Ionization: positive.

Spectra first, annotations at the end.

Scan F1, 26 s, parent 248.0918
# MAJOR
248.0917 [precursor]
# MINOR
70.0654 [C4H8N+], 72.0810, 84.0445 [C4H6NO+], 84.0809 [C5H10N+], 86.0965, 92.0494 [C6H6N+], 99.0441 [C5H7O2+], 158.0964 [C11H12N+], 186.0915 [C12H12NO+]
Scan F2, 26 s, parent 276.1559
# MAJOR
86.0965 [C5H12N+], 143.1181 [C7H15N2O+], 260.0780
# MINOR
70.0654 [C4H8N+], 84.0445 [C4H6NO+], 84.0808 [C5H10N+], 171.1127 [C8H15N2O2+], 230.0812, 230.1386, 232.0828
Scan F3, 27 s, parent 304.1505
# MAJOR
72.0811 [C4H10N+], 86.0965 [C5H12N+], 143.1181 [C7H15N2O+], 151.0755 [C9H11O2+], 156.0768 [C6H10N3O2+], 251.1754
# MINOR
84.0809 [C5H10N+], 110.0714 [C5H8N3+], 157.1336 [C8H17N2O+], 171.1129 [C8H15N2O2+]

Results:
F1 (248.0918): Ion formula C13H14NO4+; adduct and structure open.
F2 (276.1559): Ion C11H22N3O5+, likely [M+H]+ of C11H21N3O5; structure open.
F3 (304.1505): Ion C12H22N3O6+, likely [M+H]+ of C12H21N3O6; structure open.
Ranked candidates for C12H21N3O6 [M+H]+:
- Gly-Ile-Asp, CCC(C)C(NC(=O)CN)C(=O)NC(CC(=O)O)C(=O)O: 0.09
- Gly-Leu-Asp, CC(C)CC(NC(=O)CN)C(=O)NC(CC(=O)O)C(=O)O: 0.04
- other: 0.87
